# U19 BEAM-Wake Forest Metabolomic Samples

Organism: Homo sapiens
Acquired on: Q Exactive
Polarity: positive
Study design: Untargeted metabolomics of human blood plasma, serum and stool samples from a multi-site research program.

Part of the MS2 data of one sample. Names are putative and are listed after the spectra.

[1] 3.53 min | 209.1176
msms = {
    55.0547: (17, "C4H7+"),
    67.0545: (24, "C5H7+"),
    69.0702: (14, "C5H9+"),
    79.0544: (41, "C6H7+"),
    81.0700: (37, "C6H9+"),
    83.0856: (19, "C6H11+"),
    93.0699: (72, "C7H9+"),
    95.0491: (15, "C6H7O+"),
    95.0855: (84, "C7H11+"),
    99.0441: (16, "C5H7O2+"),
    105.0336: (27, "C7H5O+"),
    107.0492: (19, "C7H7O+"),
    107.0856: (67, "C8H11+"),
    109.1013: (19, "C8H13+"),
    117.0700: (17, "C9H9+"),
    119.0857: (26, "C9H11+"),
    121.1013: (27, "C9H13+"),
    133.1015: (17, "C10H13+"),
    135.1171: (100, "C10H15+"),
    145.1014: (65, "C11H13+"),
    149.0598: (49, "C9H9O2+"),
    163.1117: (80, "C11H15O+")
}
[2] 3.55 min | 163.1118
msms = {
    55.0547: (24, "C4H7+"),
    57.0703: (38, "C4H9+"),
    79.0544: (27, "C6H7+"),
    81.0699: (23, "C6H9+"),
    89.0597: 41,
    91.0542: (24, "C7H7+"),
    93.0699: (58, "C7H9+"),
    95.0857: (19, "C7H11+"),
    105.0336: (58, "C7H5O+"),
    105.0700: (31, "C8H9+"),
    107.0493: (24, "C7H7O+"),
    107.0857: (56, "C8H11+"),
    117.0701: (34, "C9H9+"),
    119.0494: (52, "C8H7O+"),
    119.0858: (41, "C9H11+"),
    121.0650: (23, "C8H9O+"),
    121.1014: (24, "C9H13+"),
    135.1170: (38, "C10H15+"),
    136.0762: 17,
    139.9825: 43,
    145.1014: (72, "C11H13+"),
    163.1117: (100, "C11H15O+ precursor")
}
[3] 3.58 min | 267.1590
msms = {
    81.0700: (11, "C6H9+"),
    93.0699: (14, "C7H9+"),
    95.0855: (12, "C7H11+"),
    99.0441: (15, "C5H7O2+"),
    101.0599: (14, "C5H9O2+"),
    105.0699: (9, "C8H9+"),
    107.0856: (15, "C8H11+"),
    119.0858: (11, "C9H11+"),
    121.1014: (12, "C9H13+"),
    123.0807: (15, "C8H11O+"),
    125.0600: (16, "C7H9O2+"),
    137.0965: (14, "C9H13O+"),
    163.1118: (9, "C11H15O+"),
    165.0911: (38, "C10H13O2+"),
    183.1020: (100, "C10H15O3+"),
    184.1052: 11,
    189.1279: (11, "C13H17O+"),
    191.1069: (16, "C12H15O2+"),
    231.1381: (11, "C15H19O2+"),
    233.1535: 10,
    249.1484: (14, "C15H21O3+"),
    267.1583: (11, "C15H23O4+ precursor")
}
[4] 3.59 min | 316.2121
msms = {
    59.0496: (11, "C3H7O+"),
    71.0494: (15, "C4H7O+"),
    81.0700: (19, "C6H9+"),
    93.0699: (20, "C7H9+"),
    95.0855: (17, "C7H11+"),
    99.0441: (31, "C5H7O2+"),
    107.0856: (17, "C8H11+"),
    119.0857: (11, "C9H11+"),
    127.1120: (40, "C8H15O+"),
    133.1015: (20, "C10H13+"),
    137.0601: (100, "C8H9O2+"),
    147.1173: (13, "C11H15+"),
    149.0598: (15, "C9H9O2+"),
    155.1068: (36, "C9H15O2+"),
    175.1120: 12,
    177.0912: 47,
    183.1017: (12, "C10H15O3+"),
    195.1023: 16,
    245.1536: (24, "C16H21O2+"),
    263.1643: (37, "C16H23O3+"),
    281.1748: (49, "C16H25O4+"),
    282.1783: 13
}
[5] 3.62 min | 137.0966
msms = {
    55.9349: 13,
    56.9427: 12,
    56.9653: 13,
    67.0546: (44, "C5H7+"),
    69.0338: (23, "C4H5O+"),
    72.9374: 13,
    79.0544: (22, "C6H7+"),
    81.0336: (11, "C5H5O+"),
    81.0700: (47, "C6H9+"),
    91.0543: (43, "C7H7+"),
    93.0699: (68, "C7H9+"),
    95.0492: (22, "C6H7O+"),
    95.0856: (82, "C7H11+"),
    109.0649: (23, "C7H9O+"),
    109.1013: (29, "C8H13+"),
    110.0602: 19,
    111.0555: 23,
    113.9640: 48,
    119.0858: (24, "C9H11+"),
    123.0681: 13,
    128.9510: 30,
    137.0965: (100, "C9H13O+ precursor")
}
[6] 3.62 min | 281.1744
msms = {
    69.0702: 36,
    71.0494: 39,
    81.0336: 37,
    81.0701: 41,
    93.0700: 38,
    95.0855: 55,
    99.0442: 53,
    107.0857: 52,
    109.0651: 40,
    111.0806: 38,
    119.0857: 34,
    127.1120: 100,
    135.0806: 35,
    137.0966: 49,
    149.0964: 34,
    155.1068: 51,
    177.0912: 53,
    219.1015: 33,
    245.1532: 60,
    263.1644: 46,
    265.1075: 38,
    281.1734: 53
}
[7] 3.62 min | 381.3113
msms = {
    71.0495: (9, "C4H7O+"),
    72.0811: (100, "C4H10N+"),
    74.0967: (41, "C4H12N+"),
    81.0701: (18, "C6H9+"),
    89.1074: (62, "C4H13N2+"),
    93.0700: (12, "C7H9+"),
    95.0856: (18, "C7H11+"),
    99.0441: (29, "C5H7O2+"),
    107.0857: (13, "C8H11+"),
    109.1013: (11, "C8H13+"),
    119.0856: (10, "C9H11+"),
    121.1014: (13, "C9H13+"),
    125.0964: (12, "C8H13O+"),
    131.0859: (9, "C10H11+"),
    133.1016: (13, "C10H13+"),
    135.0806: (9, "C9H11O+"),
    145.1014: (10, "C11H13+"),
    147.1174: (9, "C11H15+"),
    346.2741: (12, "C22H36NO2+"),
    363.3007: (41, "C22H39N2O2+"),
    364.3037: 12,
    381.3113: (20, "C22H41N2O3+ precursor")
}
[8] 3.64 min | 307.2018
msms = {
    55.0547: 3,
    83.0856: (5, "C6H11+"),
    108.0807: 1,
    122.0966: (43, "C8H12N+"),
    123.0999: 4,
    126.0916: (9, "C7H12NO+"),
    136.1124: 1,
    164.1071: (11, "C10H14NO+"),
    165.1104: 1,
    182.1179: (100, "C10H16NO2+"),
    183.1213: 12,
    247.1805: (18, "C15H23N2O+"),
    248.1841: 3,
    289.1914: 1,
    307.2017: (8, "C17H27N2O3+ precursor")
}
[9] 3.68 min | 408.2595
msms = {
    55.0547: (29, "C4H7+"),
    83.0856: (63, "C6H11+"),
    95.0855: (17, "C7H11+"),
    97.1012: (31, "C7H13+"),
    107.0856: (25, "C8H11+"),
    111.0805: (34, "C7H11O+"),
    116.0708: 30,
    125.0964: (59, "C8H13O+"),
    129.0913: (19, "C7H13O2+"),
    157.0858: (18, "C8H13O3+"),
    175.0966: (27, "C8H15O4+"),
    189.1124: (28, "C9H17O4+"),
    203.1281: (23, "C10H19O4+"),
    213.1124: (20, "C11H17O4+"),
    217.1434: (21, "C11H21O4+"),
    227.1276: 26,
    231.1230: (22, "C11H19O5+"),
    245.1385: (62, "C12H21O5+"),
    353.2476: 20,
    355.2111: (27, "C19H31O6+"),
    373.2220: (100, "C19H33O7+"),
    374.2256: 22
}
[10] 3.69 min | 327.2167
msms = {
    81.0700: (10, "C6H9+"),
    83.0492: (9, "C5H7O+"),
    93.0700: (14, "C7H9+"),
    95.0492: (10, "C6H7O+"),
    95.0856: (16, "C7H11+"),
    99.0441: (18, "C5H7O2+"),
    107.0857: (12, "C8H11+"),
    109.0650: (9, "C7H9O+"),
    109.1014: (13, "C8H13+"),
    121.1014: (10, "C9H13+"),
    123.0806: (12, "C8H11O+"),
    125.0964: (12, "C8H13O+"),
    133.1014: (10, "C10H13+"),
    145.0497: (26, "C6H9O4+"),
    149.0599: (100, "C9H9O2+"),
    149.0963: (11, "C10H13O+"),
    151.1119: (10, "C10H15O+"),
    155.1067: (12, "C9H15O2+"),
    163.1118: (16, "C11H15O+"),
    193.1229: (15, "C12H17O2+"),
    273.1848: (11, "C18H25O2+"),
    291.1954: (20, "C18H27O3+")
}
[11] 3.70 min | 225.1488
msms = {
    55.0548: (31, "C4H7+"),
    71.0495: (48, "C4H7O+"),
    81.0700: (55, "C6H9+"),
    85.0286: (26, "C4H5O2+"),
    93.0699: (49, "C7H9+"),
    95.0856: (45, "C7H11+"),
    99.0441: (73, "C5H7O2+"),
    105.0701: (37, "C8H9+"),
    107.0857: (64, "C8H11+"),
    109.0650: (64, "C7H9O+"),
    109.1013: (67, "C8H13+"),
    119.0859: (37, "C9H11+"),
    121.1014: (100, "C9H13+"),
    123.0807: (44, "C8H11O+"),
    125.0964: (30, "C8H13O+"),
    131.0858: (27, "C10H11+"),
    135.1172: (48, "C10H15+"),
    139.1123: (32, "C9H15O+"),
    145.1015: (32, "C11H13+"),
    149.0964: (66, "C10H13O+"),
    163.1118: (76, "C11H15O+"),
    207.1383: (60, "C13H19O2+")
}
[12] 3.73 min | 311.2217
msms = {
    71.0495: (55, "C4H7O+"),
    81.0700: (60, "C6H9+"),
    83.0493: (60, "C5H7O+"),
    83.0856: (41, "C6H11+"),
    93.0699: (49, "C7H9+"),
    95.0856: (56, "C7H11+"),
    99.0806: (39, "C6H11O+"),
    105.0699: (47, "C8H9+"),
    107.0857: (100, "C8H11+"),
    109.1013: (68, "C8H13+"),
    111.0806: (37, "C7H11O+"),
    119.0858: (52, "C9H11+"),
    121.1014: (52, "C9H13+"),
    123.0807: (56, "C8H11O+"),
    125.0964: (71, "C8H13O+"),
    127.1121: (66, "C8H15O+"),
    131.0859: (38, "C10H11+"),
    133.1015: (43, "C10H13+"),
    147.1171: (45, "C11H15+"),
    155.1067: (55, "C9H15O2+"),
    275.2007: (89, "C18H27O2+"),
    293.2120: (51, "C18H29O3+")
}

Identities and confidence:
1 (209.1176): Composition C12H17O3+; not identified further.
2 (163.1118): Composition C11H15O+; not identified further.
3 (267.1590): Composition C15H23O4+; not identified further.
4 (316.2121): C16H30NO5+; most likely C16H26O5 as [M+NH4]+. No structure assigned.
5 (137.0966): Composition C9H13O+; not identified further.
6 (281.1744): Not annotated.
7 (381.3113): C22H41N2O3+; most likely C22H40N2O3 as [M+H]+. No structure assigned.
8 (307.2018): Tentative composition C17H27N2O3+.
9 (408.2595): Composition C19H38NO8+; not identified further.
10 (327.2167): Tentative composition C18H31O5+.
11 (225.1488): C13H21O3+; most likely C13H20O3 as [M+H]+. No structure assigned.
12 (311.2217): Composition C18H31O4+; not identified further.
